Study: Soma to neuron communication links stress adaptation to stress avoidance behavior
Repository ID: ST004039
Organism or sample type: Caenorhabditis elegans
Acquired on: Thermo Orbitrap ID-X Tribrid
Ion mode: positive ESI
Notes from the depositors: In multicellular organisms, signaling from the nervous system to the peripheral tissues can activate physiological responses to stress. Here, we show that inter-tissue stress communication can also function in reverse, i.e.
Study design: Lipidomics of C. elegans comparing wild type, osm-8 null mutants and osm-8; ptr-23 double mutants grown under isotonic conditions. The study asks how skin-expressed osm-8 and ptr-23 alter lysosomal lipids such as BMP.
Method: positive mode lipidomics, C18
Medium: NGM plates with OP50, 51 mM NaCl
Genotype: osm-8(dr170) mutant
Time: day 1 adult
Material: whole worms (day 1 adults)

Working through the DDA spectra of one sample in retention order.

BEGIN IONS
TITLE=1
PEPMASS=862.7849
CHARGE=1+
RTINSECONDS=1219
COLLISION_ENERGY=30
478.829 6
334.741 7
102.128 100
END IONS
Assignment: Ion formula C54H104NO6+; adduct and structure open. (p = 0.90).
Fragment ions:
  102.128 = C6H16N+

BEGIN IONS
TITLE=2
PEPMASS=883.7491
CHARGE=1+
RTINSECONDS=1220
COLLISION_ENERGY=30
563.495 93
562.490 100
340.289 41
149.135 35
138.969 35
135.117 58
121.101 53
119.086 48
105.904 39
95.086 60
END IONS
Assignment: Ion formula C55H99N2O6+; adduct and structure open. Another ion of the same compound would help confirm this. (p = 0.90).
Fragment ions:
  135.117 = C10H15+
  121.101 = C9H13+
  119.086 = C9H11+
  95.086 = C7H11+

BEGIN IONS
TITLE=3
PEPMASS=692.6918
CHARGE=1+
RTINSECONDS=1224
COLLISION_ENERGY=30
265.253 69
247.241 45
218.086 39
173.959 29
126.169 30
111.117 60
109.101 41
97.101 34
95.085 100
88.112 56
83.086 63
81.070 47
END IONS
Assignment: Best ion formula, uncertain: C45H90NO3+. (p = 0.71).
Fragment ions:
  265.253 = C18H33O+
  247.241 = C18H31+
  111.117 = C8H15+
  109.101 = C8H13+
  97.101 = C7H13+
  95.085 = C7H11+
  83.086 = C6H11+
  81.070 = C6H9+

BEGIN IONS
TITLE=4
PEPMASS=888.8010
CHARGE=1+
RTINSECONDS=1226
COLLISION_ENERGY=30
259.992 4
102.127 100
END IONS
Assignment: Ion formula C56H106NO6+; adduct and structure open. (p = 0.92)

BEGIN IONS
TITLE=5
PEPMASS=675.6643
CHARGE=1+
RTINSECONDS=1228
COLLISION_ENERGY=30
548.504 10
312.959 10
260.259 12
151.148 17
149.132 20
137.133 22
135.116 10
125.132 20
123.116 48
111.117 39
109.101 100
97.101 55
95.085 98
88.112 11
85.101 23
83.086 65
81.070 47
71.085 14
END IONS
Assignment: Best ion formula, uncertain: C45H87O3+. Another ion of the same compound would help confirm this. (p = 0.70).
Fragment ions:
  151.148 = C11H19+
  149.132 = C11H17+
  137.133 = C10H17+
  135.116 = C10H15+
  125.132 = C9H17+
  123.116 = C9H15+
  111.117 = C8H15+
  109.101 = C8H13+
  97.101 = C7H13+
  95.085 = C7H11+
  85.101 = C6H13+
  83.086 = C6H11+
  81.070 = C6H9+
  71.085 = C5H11+

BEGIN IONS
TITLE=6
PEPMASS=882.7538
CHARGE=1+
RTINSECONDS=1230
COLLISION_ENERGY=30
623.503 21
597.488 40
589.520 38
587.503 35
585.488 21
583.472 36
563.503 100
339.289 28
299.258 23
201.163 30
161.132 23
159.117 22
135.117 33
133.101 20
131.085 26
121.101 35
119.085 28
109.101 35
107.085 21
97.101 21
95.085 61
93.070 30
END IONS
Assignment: Ion formula C56H100NO6+; adduct and structure open. (p = 1.00).
Fragment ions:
  623.503 = C41H67O4+
  597.488 = C39H65O4+
  589.520 = C41H67NO+•
  587.503 = C38H67O4+
  585.488 = C38H65O4+
  583.472 = C38H63O4+
  563.503 = C36H67O4+
  339.289 = C21H39O3+
  299.258 = C18H35O3+
  201.163 = C15H21+
  161.132 = C12H17+
  159.117 = C12H15+
  135.117 = C10H15+
  133.101 = C10H13+
  131.085 = C10H11+
  121.101 = C9H13+
  119.085 = C9H11+
  109.101 = C8H13+
  107.085 = C8H11+
  97.101 = C7H13+
  95.085 = C7H11+
  93.070 = C7H9+

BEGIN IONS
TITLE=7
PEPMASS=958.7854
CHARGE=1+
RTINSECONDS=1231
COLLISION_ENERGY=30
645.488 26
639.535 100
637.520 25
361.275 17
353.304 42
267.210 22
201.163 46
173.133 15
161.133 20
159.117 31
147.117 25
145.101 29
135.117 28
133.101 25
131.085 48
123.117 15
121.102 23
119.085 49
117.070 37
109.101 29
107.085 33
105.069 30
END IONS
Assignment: Ion formula C62H104NO6+; adduct and structure open. Likely class: Glycerolipids. (p = 1.00).
Fragment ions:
  645.488 = C43H65O4+
  639.535 = C42H71O4+
  637.520 = C45H67NO+•
  353.304 = C22H41O3+
  267.210 = C20H27+
  201.163 = C15H21+
  173.133 = C13H17+
  161.133 = C12H17+
  159.117 = C12H15+
  147.117 = C11H15+
  145.101 = C11H13+
  135.117 = C10H15+
  133.101 = C10H13+
  131.085 = C10H11+
  123.117 = C9H15+
  121.102 = C9H13+
  119.085 = C9H11+
  117.070 = C9H9+
  109.101 = C8H13+
  107.085 = C8H11+
  105.069 = C8H9+

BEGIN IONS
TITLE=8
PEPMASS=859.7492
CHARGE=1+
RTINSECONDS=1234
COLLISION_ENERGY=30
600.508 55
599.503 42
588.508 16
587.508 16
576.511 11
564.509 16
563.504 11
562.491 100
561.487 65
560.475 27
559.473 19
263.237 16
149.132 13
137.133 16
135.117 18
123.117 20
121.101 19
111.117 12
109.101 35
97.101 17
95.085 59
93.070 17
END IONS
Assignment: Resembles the [M+NH4]+ spectrum of TG 51:4 (m/z 858.7545); the precursor differs by +N -CH. Ion C53H99N2O6+, neutral C53H95NO6. Treat the relationship as a lead only.
Fragment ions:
  600.508 = C39H68O4+•
  599.503 = C39H67O4+
  563.504 = C36H67O4+
  561.487 = C36H65O4+
  559.473 = C36H63O4+
  263.237 = C18H31O+
  149.132 = C11H17+
  137.133 = C10H17+
  135.117 = C10H15+
  123.117 = C9H15+
  121.101 = C9H13+
  111.117 = C8H15+
  109.101 = C8H13+
  97.101 = C7H13+
  95.085 = C7H11+
  93.070 = C7H9+

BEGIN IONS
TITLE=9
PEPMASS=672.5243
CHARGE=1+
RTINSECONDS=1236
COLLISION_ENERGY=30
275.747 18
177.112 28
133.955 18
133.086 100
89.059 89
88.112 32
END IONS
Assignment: Ion formula C34H74NO11+; adduct and structure open. (p = 0.99).
Fragment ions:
  177.112 = C8H17O4+
  133.086 = C6H13O3+
  89.059 = C4H9O2+

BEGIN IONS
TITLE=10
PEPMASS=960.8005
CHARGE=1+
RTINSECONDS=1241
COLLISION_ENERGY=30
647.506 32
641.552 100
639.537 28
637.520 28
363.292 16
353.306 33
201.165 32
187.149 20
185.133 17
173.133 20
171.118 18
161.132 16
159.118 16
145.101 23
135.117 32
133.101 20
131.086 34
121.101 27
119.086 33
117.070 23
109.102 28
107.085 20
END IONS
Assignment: Ion formula C62H106NO6+; adduct and structure open. (p = 1.00).
Fragment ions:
  641.552 = C45H71NO+•
  639.537 = C45H69NO+•
  637.520 = C42H69O4+
  363.292 = C26H37N+•
  187.149 = C14H19+
  185.133 = C14H17+
  173.133 = C13H17+
  161.132 = C12H17+
  145.101 = C11H13+
  135.117 = C10H15+
  133.101 = C10H13+
  131.086 = C10H11+
  121.101 = C9H13+
  119.086 = C9H11+
  117.070 = C9H9+
  109.102 = C8H13+
  107.085 = C8H11+

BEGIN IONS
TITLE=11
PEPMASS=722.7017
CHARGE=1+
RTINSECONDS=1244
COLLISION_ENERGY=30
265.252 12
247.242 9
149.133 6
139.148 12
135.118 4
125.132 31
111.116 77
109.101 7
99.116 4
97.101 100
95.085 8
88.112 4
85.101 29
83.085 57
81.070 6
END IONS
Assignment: Best ion formula, uncertain: C46H92NO4+. (p = 0.85).
Fragment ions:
  265.252 = C18H33O+
  247.242 = C18H31+
  149.133 = C11H17+
  139.148 = C10H19+
  125.132 = C9H17+
  111.116 = C8H15+
  109.101 = C8H13+
  99.116 = C7H15+
  97.101 = C7H13+
  95.085 = C7H11+
  85.101 = C6H13+
  83.085 = C6H11+
  81.070 = C6H9+

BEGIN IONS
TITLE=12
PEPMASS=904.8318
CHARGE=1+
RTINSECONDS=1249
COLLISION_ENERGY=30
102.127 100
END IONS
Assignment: Ion formula C57H110NO6+; adduct and structure open. (p = 0.91)

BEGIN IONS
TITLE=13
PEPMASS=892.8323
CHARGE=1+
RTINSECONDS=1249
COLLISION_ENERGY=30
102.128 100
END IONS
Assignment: Ion formula C56H110NO6+; adduct and structure open. (p = 0.90)

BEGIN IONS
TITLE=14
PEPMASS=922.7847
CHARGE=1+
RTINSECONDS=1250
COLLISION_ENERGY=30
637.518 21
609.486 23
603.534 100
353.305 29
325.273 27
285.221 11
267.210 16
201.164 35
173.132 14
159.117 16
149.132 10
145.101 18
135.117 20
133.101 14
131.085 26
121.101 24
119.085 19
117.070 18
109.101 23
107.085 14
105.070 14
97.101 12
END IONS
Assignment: Lipid: TG 56:7 (C59H100O6, [M+NH4]+).
Fragment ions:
  637.518 = C42H69O4+
  609.486 = C40H65O4+
  603.534 = C39H71O4+
  353.305 = C22H41O3+
  325.273 = C20H37O3+
  285.221 = C20H29O+
  267.210 = C20H27+
  201.164 = C15H21+
  173.132 = C13H17+
  159.117 = C12H15+
  149.132 = C11H17+
  145.101 = C11H13+
  135.117 = C10H15+
  133.101 = C10H13+
  131.085 = C10H11+
  121.101 = C9H13+
  119.085 = C9H11+
  117.070 = C9H9+
  109.101 = C8H13+
  107.085 = C8H11+
  105.070 = C8H9+
  97.101 = C7H13+

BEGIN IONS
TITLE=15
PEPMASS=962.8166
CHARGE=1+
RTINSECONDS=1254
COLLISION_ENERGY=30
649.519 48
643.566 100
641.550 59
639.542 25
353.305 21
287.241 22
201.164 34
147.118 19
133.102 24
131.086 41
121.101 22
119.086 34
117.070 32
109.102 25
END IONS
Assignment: Ion formula C62H108NO6+; adduct and structure open. Likely class: Glycerolipids. (p = 0.99).
Fragment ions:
  649.519 = C43H69O4+
  643.566 = C42H75O4+
  641.550 = C42H73O4+
  353.305 = C22H41O3+
  133.102 = C10H13+
  131.086 = C10H11+
  121.101 = C9H13+
  119.086 = C9H11+
  117.070 = C9H9+
  109.102 = C8H13+

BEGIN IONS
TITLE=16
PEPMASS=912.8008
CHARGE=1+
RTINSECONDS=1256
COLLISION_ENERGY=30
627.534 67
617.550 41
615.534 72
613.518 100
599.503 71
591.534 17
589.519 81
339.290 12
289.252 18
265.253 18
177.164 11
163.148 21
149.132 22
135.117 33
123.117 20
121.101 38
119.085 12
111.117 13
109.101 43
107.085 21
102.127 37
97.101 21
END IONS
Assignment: Ion formula C58H106NO6+; adduct and structure open. Likely class: Glycerolipids. (p = 0.99).
Fragment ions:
  627.534 = C41H71O4+
  617.550 = C40H73O4+
  615.534 = C40H71O4+
  613.518 = C40H69O4+
  599.503 = C39H67O4+
  591.534 = C38H71O4+
  589.519 = C38H69O4+
  289.252 = C20H33O+
  265.253 = C18H33O+
  177.164 = C13H21+
  163.148 = C12H19+
  149.132 = C11H17+
  135.117 = C10H15+
  123.117 = C9H15+
  121.101 = C9H13+
  119.085 = C9H11+
  111.117 = C8H15+
  109.101 = C8H13+
  107.085 = C8H11+
  97.101 = C7H13+

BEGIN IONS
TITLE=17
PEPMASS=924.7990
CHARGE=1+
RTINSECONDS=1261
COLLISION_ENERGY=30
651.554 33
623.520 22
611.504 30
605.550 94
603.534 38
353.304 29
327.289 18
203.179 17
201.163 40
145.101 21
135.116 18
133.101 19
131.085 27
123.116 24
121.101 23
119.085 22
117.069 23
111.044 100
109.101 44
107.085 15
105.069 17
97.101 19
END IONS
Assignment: C59H106NO6+; most likely C59H102O6 as [M+NH4]+. No structure assigned. (p = 0.97).
Fragment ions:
  651.554 = C40H75O6+
  611.504 = C40H67O4+
  605.550 = C39H73O4+
  603.534 = C39H71O4+
  353.304 = C22H41O3+
  327.289 = C20H39O3+
  203.179 = C15H23+
  201.163 = C15H21+
  145.101 = C11H13+
  135.116 = C10H15+
  133.101 = C10H13+
  131.085 = C10H11+
  123.116 = C9H15+
  121.101 = C9H13+
  119.085 = C9H11+
  117.069 = C9H9+
  111.044 = C6H7O2+
  109.101 = C8H13+
  107.085 = C8H11+
  105.069 = C8H9+
  97.101 = C7H13+

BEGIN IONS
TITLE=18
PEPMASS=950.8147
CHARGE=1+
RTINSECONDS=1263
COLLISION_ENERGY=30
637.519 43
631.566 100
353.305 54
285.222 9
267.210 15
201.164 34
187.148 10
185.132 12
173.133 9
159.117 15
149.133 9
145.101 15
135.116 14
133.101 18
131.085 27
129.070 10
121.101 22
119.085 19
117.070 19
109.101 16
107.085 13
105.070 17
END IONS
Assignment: Ion formula C59H109NNaO6+; adduct and structure open. Another ion of the same compound would help confirm this. (p = 0.94).
Fragment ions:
  631.566 = C41H75O4+
  353.305 = C22H41O3+
  267.210 = C20H27+
  201.164 = C15H21+
  187.148 = C14H19+
  185.132 = C14H17+
  173.133 = C13H17+
  159.117 = C12H15+
  149.133 = C11H17+
  145.101 = C11H13+
  135.116 = C10H15+
  133.101 = C10H13+
  131.085 = C10H11+
  129.070 = C10H9+
  121.101 = C9H13+
  119.085 = C9H11+
  117.070 = C9H9+
  109.101 = C8H13+
  107.085 = C8H11+
  105.070 = C8H9+

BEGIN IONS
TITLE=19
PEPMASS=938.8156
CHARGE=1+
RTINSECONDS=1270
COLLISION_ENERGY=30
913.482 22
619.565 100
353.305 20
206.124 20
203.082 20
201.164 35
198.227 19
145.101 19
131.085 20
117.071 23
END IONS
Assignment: Ion formula C58H109NNaO6+; adduct and structure open. Another ion of the same compound would help confirm this. (p = 0.94).
Fragment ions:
  619.565 = C40H75O4+
  353.305 = C22H41O3+
  201.164 = C15H21+
  145.101 = C11H13+
  131.085 = C10H11+
  117.071 = C9H9+

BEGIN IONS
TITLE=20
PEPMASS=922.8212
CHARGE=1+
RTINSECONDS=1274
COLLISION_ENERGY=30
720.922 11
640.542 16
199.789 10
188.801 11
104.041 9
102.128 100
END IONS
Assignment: Ion formula C60H108NO5+; adduct and structure open. Another ion of the same compound would help confirm this. (p = 0.91).
Fragment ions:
  640.542 = C42H72O4+•
  102.128 = C6H16N+

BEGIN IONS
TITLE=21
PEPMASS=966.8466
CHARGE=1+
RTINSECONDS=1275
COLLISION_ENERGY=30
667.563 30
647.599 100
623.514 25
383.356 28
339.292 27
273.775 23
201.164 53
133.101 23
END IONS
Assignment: Ion formula C62H112NO6+; adduct and structure open. (p = 0.94).
Fragment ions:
  667.563 = C44H75O4+
  647.599 = C45H77NO+•
  339.292 = C24H37N+•
  201.164 = C15H21+
  133.101 = C10H13+

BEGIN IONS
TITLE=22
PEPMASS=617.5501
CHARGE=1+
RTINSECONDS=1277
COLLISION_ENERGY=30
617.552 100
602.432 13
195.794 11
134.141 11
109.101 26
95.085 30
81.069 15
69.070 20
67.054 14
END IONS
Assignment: Ion formula C40H73O4+; adduct and structure open. (p = 0.90).
Fragment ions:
  617.552 = C40H73O4+ precursor
  109.101 = C8H13+
  95.085 = C7H11+
  81.069 = C6H9+
  69.070 = C5H9+
  67.054 = C5H7+

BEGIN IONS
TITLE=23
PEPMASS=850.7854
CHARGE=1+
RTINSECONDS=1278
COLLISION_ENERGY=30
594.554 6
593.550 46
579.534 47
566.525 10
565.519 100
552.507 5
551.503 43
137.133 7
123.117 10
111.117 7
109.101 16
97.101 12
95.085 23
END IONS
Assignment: C53H104NO6+; most likely C53H100O6 as [M+NH4]+. No structure assigned. Likely class: Glycerolipids. (p = 0.96).
Fragment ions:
  593.550 = C38H73O4+
  579.534 = C37H71O4+
  565.519 = C36H69O4+
  551.503 = C35H67O4+
  137.133 = C10H17+
  123.117 = C9H15+
  111.117 = C8H15+
  109.101 = C8H13+
  97.101 = C7H13+
  95.085 = C7H11+

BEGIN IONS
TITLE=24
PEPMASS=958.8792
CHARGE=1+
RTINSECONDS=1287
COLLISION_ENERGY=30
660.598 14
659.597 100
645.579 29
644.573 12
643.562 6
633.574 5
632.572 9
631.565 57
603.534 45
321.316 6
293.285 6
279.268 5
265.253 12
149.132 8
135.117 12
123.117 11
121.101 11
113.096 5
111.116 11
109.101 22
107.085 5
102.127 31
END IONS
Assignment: Ion formula C61H116NO6+; adduct and structure open. (p = 1.00).
Fragment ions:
  659.597 = C43H79O4+
  645.579 = C42H77O4+
  644.573 = C42H76O4+•
  631.565 = C41H75O4+
  603.534 = C39H71O4+
  279.268 = C19H35O+
  149.132 = C11H17+
  135.117 = C10H15+
  123.117 = C9H15+
  121.101 = C9H13+
  113.096 = C7H13O+
  111.116 = C8H15+
  109.101 = C8H13+
  107.085 = C8H11+

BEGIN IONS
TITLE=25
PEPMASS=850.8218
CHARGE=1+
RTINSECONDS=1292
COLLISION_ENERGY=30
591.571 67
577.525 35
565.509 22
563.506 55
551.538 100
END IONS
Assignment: C54H108NO5+; most likely C54H104O5 as [M+NH4]+. No structure assigned. (p = 1.00).
Fragment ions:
  591.571 = C39H75O3+
  551.538 = C36H71O3+
